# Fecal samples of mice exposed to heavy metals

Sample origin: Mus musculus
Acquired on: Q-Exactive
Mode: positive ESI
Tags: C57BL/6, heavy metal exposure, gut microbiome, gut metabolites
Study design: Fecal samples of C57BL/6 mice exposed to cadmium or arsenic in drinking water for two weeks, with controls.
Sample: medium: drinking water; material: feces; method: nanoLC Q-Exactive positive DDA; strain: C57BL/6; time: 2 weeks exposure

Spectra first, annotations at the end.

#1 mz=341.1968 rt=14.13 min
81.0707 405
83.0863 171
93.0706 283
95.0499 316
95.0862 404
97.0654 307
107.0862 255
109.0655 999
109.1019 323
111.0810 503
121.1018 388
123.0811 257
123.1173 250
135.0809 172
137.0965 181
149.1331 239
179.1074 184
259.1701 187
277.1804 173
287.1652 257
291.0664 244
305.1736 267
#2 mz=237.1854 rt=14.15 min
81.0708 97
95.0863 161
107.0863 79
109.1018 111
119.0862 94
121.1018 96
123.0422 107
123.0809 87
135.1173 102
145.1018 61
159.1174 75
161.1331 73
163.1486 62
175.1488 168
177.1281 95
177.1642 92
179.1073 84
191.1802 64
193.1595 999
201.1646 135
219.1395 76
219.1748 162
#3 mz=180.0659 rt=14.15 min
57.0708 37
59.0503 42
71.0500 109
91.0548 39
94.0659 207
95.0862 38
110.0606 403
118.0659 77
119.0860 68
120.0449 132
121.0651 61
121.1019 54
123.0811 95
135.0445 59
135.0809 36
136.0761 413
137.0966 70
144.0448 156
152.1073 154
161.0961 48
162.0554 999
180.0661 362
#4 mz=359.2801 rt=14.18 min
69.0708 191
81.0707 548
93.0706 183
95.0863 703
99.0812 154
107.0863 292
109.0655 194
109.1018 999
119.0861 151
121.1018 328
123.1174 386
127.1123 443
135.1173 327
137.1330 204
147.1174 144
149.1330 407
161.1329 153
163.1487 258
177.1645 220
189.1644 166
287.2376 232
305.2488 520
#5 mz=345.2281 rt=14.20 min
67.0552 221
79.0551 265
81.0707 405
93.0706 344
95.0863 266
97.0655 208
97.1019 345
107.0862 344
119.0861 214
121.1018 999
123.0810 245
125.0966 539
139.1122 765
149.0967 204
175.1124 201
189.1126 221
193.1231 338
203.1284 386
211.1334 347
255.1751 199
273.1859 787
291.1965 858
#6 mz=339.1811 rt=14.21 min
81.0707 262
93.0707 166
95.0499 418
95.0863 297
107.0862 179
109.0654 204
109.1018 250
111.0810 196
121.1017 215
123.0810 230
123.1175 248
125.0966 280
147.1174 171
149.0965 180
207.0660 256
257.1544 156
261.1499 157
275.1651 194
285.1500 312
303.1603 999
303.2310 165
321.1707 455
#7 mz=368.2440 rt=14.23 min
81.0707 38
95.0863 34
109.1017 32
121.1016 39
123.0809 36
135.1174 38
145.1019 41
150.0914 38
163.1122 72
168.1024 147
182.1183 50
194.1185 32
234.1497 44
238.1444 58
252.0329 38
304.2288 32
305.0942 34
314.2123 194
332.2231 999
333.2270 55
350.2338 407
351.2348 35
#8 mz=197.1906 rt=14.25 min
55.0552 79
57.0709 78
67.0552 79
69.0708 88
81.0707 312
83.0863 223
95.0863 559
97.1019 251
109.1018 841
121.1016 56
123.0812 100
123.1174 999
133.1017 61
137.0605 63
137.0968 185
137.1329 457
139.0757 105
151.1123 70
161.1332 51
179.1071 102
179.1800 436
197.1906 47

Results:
1 (341.1968): The ion is C18H29O6+.
Annotated peaks: 81.0707: C6H9+; 83.0863: C6H11+; 93.0706: C7H9+; 95.0499: C6H7O+; 95.0862: C7H11+; 97.0654: C6H9O+; 107.0862: C8H11+; 109.0655: C7H9O+; 109.1019: C8H13+; 111.0810: C7H11O+; 121.1018: C9H13+; 123.0811: C8H11O+; 123.1173: C9H15+; 135.0809: C9H11O+; 137.0965: C9H13O+; 149.1331: C11H17+; 179.1074: C11H15O2+; 259.1701: C17H23O2+ loss of CH6O4; 277.1804: C17H25O3+ loss of CH2O2 + H2O; 287.1652: C18H23O3+ loss of 3 H2O
2 (237.1854): The ion is C15H25O2+.
Annotated peaks: 81.0708: C6H9+; 95.0863: C7H11+; 107.0863: C8H11+; 109.1018: C8H13+; 119.0862: C9H11+; 121.1018: C9H13+; 123.0809: C8H11O+; 135.1173: C10H15+; 159.1174: C12H15+ loss of C3H10O2; 161.1331: C12H17+ loss of C3H8O2; 163.1486: C12H19+ loss of C3H6O2; 175.1488: C13H19+ loss of C2H6O2; 177.1281: C12H17O+ loss of C3H8O; 177.1642: C13H21+ loss of C2H4O2; 179.1073: C11H15O2+ loss of C4H10; 191.1802: C14H23+ loss of CH2O2; 193.1595: C13H21O+ loss of C2H4O; 201.1646: C15H21+ loss of 2 H2O; 219.1748: C15H23O+ loss of H2O
3 (180.0659): Likely formula C9H9NO3 ([M+H]+, ion C9H10NO3+).
Chance of each structure for C9H9NO3 [M+H]+: 3-(2-Aminophenyl)-3-Oxopropanoic Acid, Nc1ccccc1C(=O)CC(=O)O, p=0.16; other, p=0.84
Annotated peaks: 59.0503: C3H7O+; 71.0500: C4H7O+; 94.0659: C6H8N+ loss of C3H2O3; 110.0606: C6H8NO+ loss of C3H2O2; 118.0659: C8H8N+ loss of CH2O3; 120.0449: C7H6NO+ loss of C2H4O2; 121.0651: C8H9O+ loss of CHNO2; 135.0445: C8H7O2+ loss of CH3NO; 136.0761: C8H10NO+ loss of CO2; 144.0448: C9H6NO+ loss of 2 H2O; 162.0554: C9H8NO2+ loss of H2O; 180.0661: precursor
4 (359.2801): Likely formula C20H38O5 ([M+H]+, ion C20H39O5+). Likely class: Prenol lipids.
Annotated peaks: 69.0708: C5H9+; 81.0707: C6H9+; 93.0706: C7H9+; 95.0863: C7H11+; 99.0812: C6H11O+; 107.0863: C8H11+; 109.0655: C7H9O+; 109.1018: C8H13+; 119.0861: C9H11+; 121.1018: C9H13+; 123.1174: C9H15+; 127.1123: C8H15O+; 135.1173: C10H15+; 137.1330: C10H17+; 147.1174: C11H15+; 149.1330: C11H17+; 161.1329: C12H17+; 163.1487: C12H19+; 177.1645: C13H21+; 189.1644: C14H21+; 287.2376: C20H31O+ loss of H8O4; 305.2488: C20H33O2+ loss of 3 H2O
5 (345.2281): Likely formula C18H32O6 ([M+H]+, ion C18H33O6+).
Chance of each structure for C18H32O6 [M+H]+: delta14-9-PhytoF, CCC(O)C=CC(O)C1CC(O)C(CCCCCCCC(=O)O)O1, p=0.13; FA 18:2+4O, CCC(O)C1CC(O)C(C=CC(O)CCCCCCCC(=O)O)O1, p=0.08; delta10-13-PhytoF, CCC1OC(C(O)C=CC(O)CCCCCCCC(=O)O)CC1O, p=0.06; delta14-10-PhytoF, CCC(O)C=CC1OC(C(O)CCCCCCCC(=O)O)CC1O, p=0.04; other, p=0.69
Annotated peaks: 67.0552: C5H7+; 79.0551: C6H7+; 81.0707: C6H9+; 93.0706: C7H9+; 95.0863: C7H11+; 97.0655: C6H9O+; 97.1019: C7H13+; 107.0862: C8H11+; 119.0861: C9H11+; 121.1018: C9H13+; 123.0810: C8H11O+; 125.0966: C8H13O+; 139.1122: C9H15O+; 149.0967: C10H13O+; 175.1124: C12H15O+; 189.1126: C9H17O4+; 203.1284: C10H19O4+; 211.1334: C12H19O3+; 255.1751: C18H23O+ loss of H10O5; 273.1859: C18H25O2+ loss of H8O4; 291.1965: C18H27O3+ loss of 3 H2O
6 (339.1811): The ion is C18H27O6+.
Annotated peaks: 81.0707: C6H9+; 93.0707: C7H9+; 95.0499: C6H7O+; 95.0863: C7H11+; 107.0862: C8H11+; 109.0654: C7H9O+; 109.1018: C8H13+; 111.0810: C7H11O+; 121.1017: C9H13+; 123.0810: C8H11O+; 123.1175: C9H15+; 125.0966: C8H13O+; 147.1174: C11H15+; 149.0965: C10H13O+; 207.0660: C11H11O4+; 257.1544: C17H21O2+ loss of CH6O4; 261.1499: C16H21O3+ loss of C2H6O3; 275.1651: C17H23O3+ loss of CH2O2 + H2O; 285.1500: C18H21O3+ loss of 3 H2O; 303.1603: C18H23O4+ loss of 2 H2O; 321.1707: C18H25O5+ loss of H2O
7 (368.2440): Precursor ion composition C20H34NO5+; no structure assigned.
Annotated peaks: 145.1019: C11H13+; 163.1122: C11H15O+; 168.1024: C9H14NO2+; 182.1183: C10H16NO2+; 234.1497: C14H20NO2+; 238.1444: C13H20NO3+; 314.2123: C20H28NO2+ loss of 3 H2O; 332.2231: C20H30NO3+ loss of 2 H2O; 350.2338: C20H32NO4+ loss of H2O
8 (197.1906): Likely formula C13H24O ([M+H]+, ion C13H25O+).
Chance of each structure for C13H24O [M+H]+: 4-(2,6,6-Trimethyl-1-cyclohexenyl)-2-butanol, CC1=C(CCC(C)O)C(C)(C)CCC1, p=0.10; 2,6-dimethyl-2-(4-methylpent-4-enyl)oxane, C=C(C)CCCC1(C)CCCC(C)O1, p=0.06; other, p=0.84
Annotated peaks: 55.0552: C4H7+; 57.0709: C4H9+; 67.0552: C5H7+; 69.0708: C5H9+; 81.0707: C6H9+; 83.0863: C6H11+; 95.0863: C7H11+; 97.1019: C7H13+; 109.1018: C8H13+ loss of C5H12O; 123.1174: C9H15+ loss of C4H10O; 137.1329: C10H17+ loss of C3H8O; 179.1800: C13H23+ loss of H2O; 197.1906: precursor
